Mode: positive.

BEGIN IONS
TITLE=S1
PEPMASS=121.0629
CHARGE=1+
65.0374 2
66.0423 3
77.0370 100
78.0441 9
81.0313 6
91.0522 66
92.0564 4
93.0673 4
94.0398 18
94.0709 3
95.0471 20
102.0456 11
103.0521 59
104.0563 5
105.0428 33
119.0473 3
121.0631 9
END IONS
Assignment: Ion formula C8H9O+; adduct and structure open. Eluted at 0.3 min.

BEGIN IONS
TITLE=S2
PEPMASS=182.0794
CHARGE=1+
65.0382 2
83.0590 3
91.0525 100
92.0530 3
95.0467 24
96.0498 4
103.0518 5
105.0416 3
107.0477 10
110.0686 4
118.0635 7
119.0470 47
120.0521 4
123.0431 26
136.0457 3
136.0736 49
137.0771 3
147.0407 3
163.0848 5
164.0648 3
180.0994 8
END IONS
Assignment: Neutral losses: CH2O2 (formic acid (or H2O + CO)) to 136.0736. Marker ions: 136.0736 tyrosine immonium, 91.0525 benzyl/tropylium. C9H11NO3, seen as [M+H]+. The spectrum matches Tyrosine, NC(Cc1ccc(O)cc1)C(=O)O (MSI level 2). Ambiguous: 3-Hydroxyphenylalanine (NC(Cc1cccc(O)c1)C(=O)O) fits too. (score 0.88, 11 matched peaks). Eluted at 0.4 min.

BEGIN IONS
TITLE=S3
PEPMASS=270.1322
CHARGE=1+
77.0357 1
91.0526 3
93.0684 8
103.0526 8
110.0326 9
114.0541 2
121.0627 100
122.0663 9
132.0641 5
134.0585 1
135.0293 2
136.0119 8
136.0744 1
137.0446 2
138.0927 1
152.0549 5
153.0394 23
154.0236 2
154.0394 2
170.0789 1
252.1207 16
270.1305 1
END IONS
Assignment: Level 3: related to the [M+H]+ ion of 3-hydroxypentanoyl tyramine, CCC(O)CC(=O)NCCc1ccc(O)cc1, with +O2 (+31.9898 Da). So [M+H]+ of C13H19NO5. The scaffold is a hypothesis. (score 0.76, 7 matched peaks). Eluted at 0.4 min.

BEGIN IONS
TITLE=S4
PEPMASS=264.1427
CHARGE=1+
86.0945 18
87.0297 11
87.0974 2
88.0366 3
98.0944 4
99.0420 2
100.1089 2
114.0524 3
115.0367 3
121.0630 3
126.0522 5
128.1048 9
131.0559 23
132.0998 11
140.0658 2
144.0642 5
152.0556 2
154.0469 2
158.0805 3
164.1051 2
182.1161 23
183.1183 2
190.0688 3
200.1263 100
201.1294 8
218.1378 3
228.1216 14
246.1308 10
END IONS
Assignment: Fragments: 200.1263 C10H18NO3+, 182.1161 C10H16NO2+, 86.0945 C5H12N+. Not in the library, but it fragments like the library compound (CC(C)(C)C(N)C(=O)OCC(=O)C(O)C(O)C(O)CO) offset by -30.0106 = -CH2O. Ion C11H22NO6+, neutral C11H21NO6. The link is tentative. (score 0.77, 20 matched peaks). Eluted at 0.4 min.

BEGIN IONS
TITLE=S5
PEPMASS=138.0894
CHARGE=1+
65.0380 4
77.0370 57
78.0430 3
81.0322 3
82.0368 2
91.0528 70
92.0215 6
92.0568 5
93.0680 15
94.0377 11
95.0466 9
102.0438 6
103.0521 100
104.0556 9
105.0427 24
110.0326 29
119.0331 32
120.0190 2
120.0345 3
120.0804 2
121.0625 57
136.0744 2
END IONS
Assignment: Assigned ions: 121.0625 C8H9O+, 103.0521 C8H7+, 93.0680 C7H9+, 91.0528 C7H7+, 77.0370 C6H5+, 65.0380 C5H5+. Formula C8H11NO, ion [M+H]+. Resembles Tyramine (NCCc1ccc(O)cc1) but not peak for peak; possibly an isomer. Alternative with the same formula: m-Tyramine (NCCc1cccc(O)c1). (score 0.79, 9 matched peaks). Eluted at 0.4 min.

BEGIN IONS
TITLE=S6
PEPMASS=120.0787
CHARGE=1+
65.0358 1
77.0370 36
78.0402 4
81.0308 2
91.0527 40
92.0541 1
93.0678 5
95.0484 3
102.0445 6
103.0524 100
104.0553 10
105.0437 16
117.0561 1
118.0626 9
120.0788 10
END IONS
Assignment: Fragment formulas: 103.0524 C8H7+, 91.0527 C7H7+, 77.0370 C6H5+. Ion formula C8H10N+; adduct and structure open. Eluted at 0.4 min.

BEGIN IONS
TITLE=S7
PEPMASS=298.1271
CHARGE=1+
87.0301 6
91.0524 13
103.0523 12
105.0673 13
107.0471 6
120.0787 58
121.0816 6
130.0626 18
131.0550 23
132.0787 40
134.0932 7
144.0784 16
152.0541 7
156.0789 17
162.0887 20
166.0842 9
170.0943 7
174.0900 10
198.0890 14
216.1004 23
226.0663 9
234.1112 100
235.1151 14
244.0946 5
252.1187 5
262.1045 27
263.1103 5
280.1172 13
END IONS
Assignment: Likely formula C14H19NO6 ([M+H]+, ion C14H20NO6+). Class: Carboxylic acids and derivatives. Eluted at 0.5 min.
Possible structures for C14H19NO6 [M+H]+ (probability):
O=C(O)C(Cc1ccccc1)NCC1(O)OCC(O)C1O: 28%
O=CC(NC(Cc1ccccc1)C(=O)O)C(O)C(O)CO (in silico): 5%
O=C(O)C(Cc1ccccc1)N=CC(O)C(O)C(O)CO (in silico): 3%
none of these: 64%

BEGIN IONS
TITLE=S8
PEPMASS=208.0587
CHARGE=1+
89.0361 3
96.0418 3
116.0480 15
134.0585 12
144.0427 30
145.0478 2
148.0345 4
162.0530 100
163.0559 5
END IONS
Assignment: Assigned ions: 162.0530 C9H8NO2+, 144.0427 C9H6NO+. Likely formula C10H9NO4 ([M+H]+, ion C10H10NO4+). Class: Indoles and derivatives. Eluted at 1.4 min.
Possible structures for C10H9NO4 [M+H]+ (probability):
2-(7-hydroxy-2-oxo-1,3-dihydroindol-3-yl)acetic acid, O=C(O)CC1C(=O)Nc2c(O)cccc21: 14%
2-(6-hydroxy-2-oxo-1,3-dihydroindol-3-yl)acetic acid, O=C(O)CC1C(=O)Nc2cc(O)ccc21: 5%
2-(5-hydroxy-2-oxo-1,3-dihydroindol-3-yl)acetic acid, O=C(O)CC1C(=O)Nc2ccc(O)cc21 (in silico): 3%
none of these: 78%

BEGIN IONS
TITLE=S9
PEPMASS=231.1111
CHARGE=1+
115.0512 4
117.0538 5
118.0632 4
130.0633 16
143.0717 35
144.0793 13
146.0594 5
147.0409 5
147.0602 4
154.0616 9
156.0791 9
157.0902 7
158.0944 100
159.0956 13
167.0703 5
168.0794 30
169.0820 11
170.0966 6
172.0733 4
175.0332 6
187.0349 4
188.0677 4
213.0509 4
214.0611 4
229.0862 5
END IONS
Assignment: Putatively Tetrahydroharman-3-carboxylic acid (C13H14N2O2, [M+H]+): CC1NC(C(=O)O)Cc2c1[nH]c1ccccc21. (Harmala alkaloids). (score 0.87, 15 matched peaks). Eluted at 1.6 min.

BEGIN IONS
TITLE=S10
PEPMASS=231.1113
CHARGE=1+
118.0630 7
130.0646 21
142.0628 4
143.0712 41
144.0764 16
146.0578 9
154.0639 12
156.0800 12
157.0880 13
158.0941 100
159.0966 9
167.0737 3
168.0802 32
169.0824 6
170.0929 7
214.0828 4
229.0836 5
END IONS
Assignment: Characteristic ions: 130.0646 indolylmethyl (quinolinium). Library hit: Tetrahydroharman-3-carboxylic acid; C13H14N2O2; [M+H]+; c1ccc2c3c([nH]c2c1)C(C)NC(C(=O)O)C3. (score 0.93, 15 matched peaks). Eluted at 2.2 min.

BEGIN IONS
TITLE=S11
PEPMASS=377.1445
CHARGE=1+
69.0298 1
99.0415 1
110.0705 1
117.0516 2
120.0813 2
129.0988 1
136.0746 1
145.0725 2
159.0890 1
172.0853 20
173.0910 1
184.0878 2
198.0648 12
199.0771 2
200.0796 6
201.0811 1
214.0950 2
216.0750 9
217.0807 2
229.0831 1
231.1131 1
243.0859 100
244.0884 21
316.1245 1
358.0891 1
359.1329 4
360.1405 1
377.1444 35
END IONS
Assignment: Fragments: 216.0750 C11H10N3O2+, 214.0950 C12H12N3O+, 200.0796 C11H10N3O+, 198.0648 C11H8N3O+, 172.0853 C10H10N3+. [M+H]+ of C17H20N4O6. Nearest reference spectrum Riboflavin, Cc1cc2nc3c(=O)[nH]c(=O)nc-3n(CC(O)C(O)C(O)CO)c2cc1C; the fit is partial, so an isomer is as likely. Compound class: Organoheterocyclic compounds / Pteridines and derivatives. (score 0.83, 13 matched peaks). Eluted at 2.7 min.

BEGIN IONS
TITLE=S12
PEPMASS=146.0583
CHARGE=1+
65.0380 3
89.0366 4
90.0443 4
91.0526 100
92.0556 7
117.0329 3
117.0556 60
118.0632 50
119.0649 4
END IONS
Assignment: Ion formula C9H8NO+; adduct and structure open. Eluted at 3.1 min.

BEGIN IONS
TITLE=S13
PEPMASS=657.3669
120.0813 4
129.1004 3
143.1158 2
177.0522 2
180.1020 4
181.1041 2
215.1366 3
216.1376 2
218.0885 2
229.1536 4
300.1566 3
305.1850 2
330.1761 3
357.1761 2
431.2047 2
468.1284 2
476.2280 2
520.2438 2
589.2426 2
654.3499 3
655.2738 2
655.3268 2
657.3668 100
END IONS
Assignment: Unknown. Eluted at 3.5 min.

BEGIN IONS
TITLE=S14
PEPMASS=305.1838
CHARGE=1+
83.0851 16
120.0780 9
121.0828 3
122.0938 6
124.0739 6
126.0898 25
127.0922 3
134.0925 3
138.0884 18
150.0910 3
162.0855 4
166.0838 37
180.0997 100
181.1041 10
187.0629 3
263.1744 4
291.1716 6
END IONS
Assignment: Peaks explained: 180.0997 C10H14NO2+, 166.0838 C9H12NO2+, 138.0884 C8H12NO+, 126.0898 C7H12NO+, 120.0780 C8H10N+, 83.0851 C6H11+. Ion formula C17H25N2O3+; adduct and structure open. Eluted at 3.5 min.

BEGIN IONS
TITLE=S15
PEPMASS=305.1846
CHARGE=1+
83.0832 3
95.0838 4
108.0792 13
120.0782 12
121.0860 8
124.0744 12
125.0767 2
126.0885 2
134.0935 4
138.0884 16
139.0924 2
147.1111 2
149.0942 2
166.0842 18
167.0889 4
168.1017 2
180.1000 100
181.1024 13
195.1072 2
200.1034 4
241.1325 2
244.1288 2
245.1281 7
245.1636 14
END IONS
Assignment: Main product ions: 180.1000 C10H14NO2+, 166.0842 C9H12NO2+. Ion formula C17H25N2O3+; adduct and structure open. Eluted at 3.6 min.

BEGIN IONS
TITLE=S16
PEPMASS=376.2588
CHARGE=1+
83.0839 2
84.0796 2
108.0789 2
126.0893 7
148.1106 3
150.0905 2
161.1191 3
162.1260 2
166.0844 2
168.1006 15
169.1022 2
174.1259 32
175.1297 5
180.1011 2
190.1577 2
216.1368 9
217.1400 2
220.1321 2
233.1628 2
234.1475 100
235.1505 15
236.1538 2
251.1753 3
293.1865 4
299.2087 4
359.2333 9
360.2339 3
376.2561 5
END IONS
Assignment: Likely formula C21H33N3O3 ([M+H]+, ion C21H34N3O3+). Eluted at 3.7 min.

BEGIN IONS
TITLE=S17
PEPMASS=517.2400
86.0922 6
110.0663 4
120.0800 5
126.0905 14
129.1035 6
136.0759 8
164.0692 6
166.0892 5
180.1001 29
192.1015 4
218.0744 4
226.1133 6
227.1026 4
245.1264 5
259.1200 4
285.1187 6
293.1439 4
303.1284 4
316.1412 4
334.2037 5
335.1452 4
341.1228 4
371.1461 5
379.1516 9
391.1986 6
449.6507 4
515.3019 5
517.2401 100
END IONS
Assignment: Not annotated. Eluted at 3.7 min.

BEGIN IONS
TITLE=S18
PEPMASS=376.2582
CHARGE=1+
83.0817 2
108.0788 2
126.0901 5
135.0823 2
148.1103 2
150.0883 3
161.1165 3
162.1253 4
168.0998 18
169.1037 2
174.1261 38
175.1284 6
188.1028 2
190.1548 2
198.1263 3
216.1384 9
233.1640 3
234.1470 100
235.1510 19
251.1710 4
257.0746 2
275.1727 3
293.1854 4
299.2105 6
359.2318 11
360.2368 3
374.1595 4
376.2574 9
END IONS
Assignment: Likely formula C21H33N3O3 ([M+H]+, ion C21H34N3O3+). Eluted at 3.8 min.

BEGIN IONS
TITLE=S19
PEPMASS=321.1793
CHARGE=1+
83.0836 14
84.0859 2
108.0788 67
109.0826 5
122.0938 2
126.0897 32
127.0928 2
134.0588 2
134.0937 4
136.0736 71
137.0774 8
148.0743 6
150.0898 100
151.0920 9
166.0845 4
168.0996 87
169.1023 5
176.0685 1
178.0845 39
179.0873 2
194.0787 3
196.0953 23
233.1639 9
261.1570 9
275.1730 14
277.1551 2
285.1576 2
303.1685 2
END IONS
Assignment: Likely formula C17H24N2O4 ([M+H]+, ion C17H25N2O4+). Eluted at 3.9 min.

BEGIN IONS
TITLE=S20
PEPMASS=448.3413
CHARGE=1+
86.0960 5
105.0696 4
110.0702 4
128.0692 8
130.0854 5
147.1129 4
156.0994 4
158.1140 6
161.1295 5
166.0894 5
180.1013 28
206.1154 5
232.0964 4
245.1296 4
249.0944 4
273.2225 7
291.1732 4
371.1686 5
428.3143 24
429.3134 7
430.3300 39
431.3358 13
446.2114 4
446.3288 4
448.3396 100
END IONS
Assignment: Best ion formula, uncertain: C27H46NO4+. Eluted at 3.9 min.

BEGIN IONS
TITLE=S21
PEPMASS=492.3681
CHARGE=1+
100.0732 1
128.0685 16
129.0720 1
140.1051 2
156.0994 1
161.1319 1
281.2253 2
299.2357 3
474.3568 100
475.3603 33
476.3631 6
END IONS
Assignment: Likely formula C29H49NO5 ([M+H]+, ion C29H50NO5+). Class: Steroids and steroid derivatives. Eluted at 4.0 min.

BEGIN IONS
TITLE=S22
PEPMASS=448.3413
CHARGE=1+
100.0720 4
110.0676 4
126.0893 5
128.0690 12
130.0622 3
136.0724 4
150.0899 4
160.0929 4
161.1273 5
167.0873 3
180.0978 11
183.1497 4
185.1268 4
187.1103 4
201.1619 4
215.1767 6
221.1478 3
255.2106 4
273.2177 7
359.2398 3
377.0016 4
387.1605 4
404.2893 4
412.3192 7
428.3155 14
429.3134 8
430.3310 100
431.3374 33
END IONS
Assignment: Ion formula C27H46NO4+; adduct and structure open. Class: Steroids and steroid derivatives. Eluted at 4.1 min.

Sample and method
Species: Homo sapiens
MS platform: maXis
Preparation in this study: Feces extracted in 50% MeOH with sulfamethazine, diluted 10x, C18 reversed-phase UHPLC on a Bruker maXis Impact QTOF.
Material: feces
Clinical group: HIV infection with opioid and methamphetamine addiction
Method: C18 RP-UHPLC, Bruker maXis Impact
Extract: 50% methanol
Treatment: no buffer
Data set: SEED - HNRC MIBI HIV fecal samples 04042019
Keywords: CMI, SEED, HIV, fecal, Human
